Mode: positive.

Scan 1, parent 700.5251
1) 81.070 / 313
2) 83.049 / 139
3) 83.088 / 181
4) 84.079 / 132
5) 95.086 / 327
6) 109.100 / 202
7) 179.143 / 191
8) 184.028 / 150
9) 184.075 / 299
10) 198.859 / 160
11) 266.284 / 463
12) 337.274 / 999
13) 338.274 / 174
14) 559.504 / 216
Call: Composition C39H75NO7P+; not identified further. Class: Glycerophospholipids. Observed at 466 s.
Assigned peaks: 81.070: C6H9+ | 83.049: C5H7O+ | 95.086: C7H11+ | 109.100: C8H13+ | 179.143: C12H19O+ | 266.284: C18H36N+ | 559.504: C37H67O3+

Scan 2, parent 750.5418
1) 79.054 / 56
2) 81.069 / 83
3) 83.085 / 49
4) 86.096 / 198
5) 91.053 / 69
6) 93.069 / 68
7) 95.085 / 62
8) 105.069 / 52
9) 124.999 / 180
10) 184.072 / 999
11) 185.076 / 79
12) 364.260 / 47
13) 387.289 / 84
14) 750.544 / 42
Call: Composition C43H77NO7P+; not identified further. Observed at 429 s.
Assigned peaks: 79.054: C6H7+ | 81.069: C6H9+ | 83.085: C6H11+ | 86.096: C5H12N+ | 91.053: C7H7+ | 93.069: C7H9+ | 95.085: C7H11+ | 105.069: C8H9+ | 387.289: C25H39O3+ | 750.544: precursor

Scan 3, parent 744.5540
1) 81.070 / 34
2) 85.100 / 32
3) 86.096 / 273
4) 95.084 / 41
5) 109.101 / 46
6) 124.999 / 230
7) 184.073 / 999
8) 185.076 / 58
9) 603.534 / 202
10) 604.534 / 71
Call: Composition C41H79NO8P+; not identified further. Observed at 487 s.
Assigned peaks: 86.096: C5H12N+ | 95.084: C7H11+ | 109.101: C8H13+ | 603.534: C39H71O4+

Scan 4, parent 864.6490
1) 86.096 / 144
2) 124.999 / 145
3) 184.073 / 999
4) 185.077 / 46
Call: phosphatidylcholine; PC 42:5; C50H90NO8P; [M+H]+. Observed at 454 s.
Assigned peaks: 86.096: C5H12N+

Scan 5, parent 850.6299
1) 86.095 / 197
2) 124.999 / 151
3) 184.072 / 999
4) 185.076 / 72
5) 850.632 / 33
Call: Composition C49H89NO8P+; not identified further. Observed at 436 s.
Assigned peaks: 86.095: C5H12N+ | 850.632: precursor

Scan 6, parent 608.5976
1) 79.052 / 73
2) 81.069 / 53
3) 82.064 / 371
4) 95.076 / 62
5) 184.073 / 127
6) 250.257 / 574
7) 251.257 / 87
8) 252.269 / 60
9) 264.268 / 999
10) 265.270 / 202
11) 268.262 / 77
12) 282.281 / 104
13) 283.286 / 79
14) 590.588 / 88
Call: Fragments are those of a ceramide. Mass fits Cer 18:1;O2/21:0, C39H77NO3, as [M+H]+. Double-bond positions are not determined. Observed at 430 s.
Assigned peaks: 81.069: C6H9+ | 82.064: C5H8N+ | 252.269: C17H34N+ | 264.268: C18H34N+ | 268.262: C17H34NO+ | 590.588: C39H76NO2+ (H2O lost)

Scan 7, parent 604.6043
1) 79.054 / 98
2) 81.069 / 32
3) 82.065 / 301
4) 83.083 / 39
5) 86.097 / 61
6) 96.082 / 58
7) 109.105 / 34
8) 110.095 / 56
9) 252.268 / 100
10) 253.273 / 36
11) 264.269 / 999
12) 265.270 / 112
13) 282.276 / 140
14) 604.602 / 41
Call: Head-group and chain ions give ceramide: Cer 18:1;O2/22:0, C40H79NO3, [M+H-H2O]+. Observed at 445 s.
Assigned peaks: 79.054: C6H7+ | 82.065: C5H8N+ | 110.095: C7H12N+ | 252.268: C17H34N+ | 264.269: C18H34N+ | 282.276: C18H36NO+ | 604.602: precursor

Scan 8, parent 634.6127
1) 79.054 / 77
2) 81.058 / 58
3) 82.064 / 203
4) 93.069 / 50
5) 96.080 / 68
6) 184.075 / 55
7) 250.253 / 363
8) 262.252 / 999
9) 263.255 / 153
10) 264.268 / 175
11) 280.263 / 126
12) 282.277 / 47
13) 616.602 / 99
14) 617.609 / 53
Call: Ion C41H80NO3+, likely [M+H]+ of C41H79NO3; structure open. Observed at 431 s.
Assigned peaks: 79.054: C6H7+ | 82.064: C5H8N+ | 93.069: C7H9+ | 96.080: C6H10N+ | 250.253: C17H32N+ | 262.252: C18H32N+ | 264.268: C18H34N+ | 280.263: C18H34NO+ | 282.277: C18H36NO+ | 616.602: C41H78NO2+ (H2O lost)

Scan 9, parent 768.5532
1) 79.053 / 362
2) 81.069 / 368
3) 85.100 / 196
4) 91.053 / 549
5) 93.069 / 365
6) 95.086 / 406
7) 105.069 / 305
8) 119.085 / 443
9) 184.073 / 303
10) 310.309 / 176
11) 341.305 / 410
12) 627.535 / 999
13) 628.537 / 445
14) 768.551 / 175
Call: Composition C43H79NO8P+; not identified further. Observed at 502 s.
Assigned peaks: 79.053: C6H7+ | 81.069: C6H9+ | 85.100: C6H13+ | 91.053: C7H7+ | 93.069: C7H9+ | 95.086: C7H11+ | 105.069: C8H9+ | 119.085: C9H11+ | 310.309: C20H40NO+ | 341.305: C21H41O3+ | 627.535: C41H71O4+ | 768.551: precursor

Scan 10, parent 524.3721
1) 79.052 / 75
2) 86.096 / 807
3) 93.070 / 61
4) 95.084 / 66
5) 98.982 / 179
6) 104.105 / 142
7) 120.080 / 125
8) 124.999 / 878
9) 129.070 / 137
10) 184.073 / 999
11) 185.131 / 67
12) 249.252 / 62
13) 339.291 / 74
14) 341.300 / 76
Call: Composition C26H55NO7P+; not identified further. Observed at 532 s.
Assigned peaks: 79.052: C6H7+ | 86.096: C5H12N+ | 93.070: C7H9+ | 95.084: C7H11+ | 120.080: C8H10N+ | 129.070: C10H9+ | 185.131: C14H17+ | 341.300: C21H41O3+

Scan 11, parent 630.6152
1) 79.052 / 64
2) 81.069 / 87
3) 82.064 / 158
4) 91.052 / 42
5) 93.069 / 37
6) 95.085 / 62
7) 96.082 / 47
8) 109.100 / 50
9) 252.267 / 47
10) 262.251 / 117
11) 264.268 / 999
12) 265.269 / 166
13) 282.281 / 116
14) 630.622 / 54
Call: Cer 18:1;O2/24:1, C42H81NO3, [M+H-H2O]+; ceramide by its class-specific fragments. Observed at 444 s.
Assigned peaks: 81.069: C6H9+ | 82.064: C5H8N+ | 95.085: C7H11+ | 109.100: C8H13+ | 252.267: C17H34N+ | 262.251: C18H32N+ | 264.268: C18H34N+ | 630.622: precursor

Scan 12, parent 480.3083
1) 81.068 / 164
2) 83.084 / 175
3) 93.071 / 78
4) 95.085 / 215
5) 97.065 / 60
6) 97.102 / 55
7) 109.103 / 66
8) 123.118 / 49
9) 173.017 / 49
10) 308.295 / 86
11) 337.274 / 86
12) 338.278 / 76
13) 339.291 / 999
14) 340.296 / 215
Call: [M+H]+ of LPE 18:1, C23H46NO7P (rule-based lipid annotation). Observed at 524 s.
Assigned peaks: 81.068: C6H9+ | 83.084: C6H11+ | 93.071: C7H9+ | 95.085: C7H11+ | 97.065: C6H9O+ | 97.102: C7H13+ | 123.118: C9H15+ | 308.295: C20H38NO+ | 337.274: C21H37O3+ | 338.278: C17H41NO3P+

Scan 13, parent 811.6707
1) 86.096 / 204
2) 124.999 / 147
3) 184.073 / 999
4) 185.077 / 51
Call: [M+H]+ of SM 42:3;O2, C47H91N2O6P (rule-based lipid annotation). Observed at 521 s.
Assigned peaks: 86.096: C5H12N+

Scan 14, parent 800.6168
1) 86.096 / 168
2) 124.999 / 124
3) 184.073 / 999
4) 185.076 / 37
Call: Composition C45H87NO8P+; not identified further. Observed at 453 s.
Assigned peaks: 86.096: C5H12N+

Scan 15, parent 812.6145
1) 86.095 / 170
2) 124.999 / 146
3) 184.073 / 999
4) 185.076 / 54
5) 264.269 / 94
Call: Fragments are those of a phosphatidylcholine. Mass fits PC 38:3, C46H86NO8P, as [M+H]+. Observed at 448 s.
Assigned peaks: 86.095: C5H12N+ | 264.269: C18H34N+

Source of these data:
Species: Mus musculus
Mass spectrometer: maXis
Material: heart tissue
Health: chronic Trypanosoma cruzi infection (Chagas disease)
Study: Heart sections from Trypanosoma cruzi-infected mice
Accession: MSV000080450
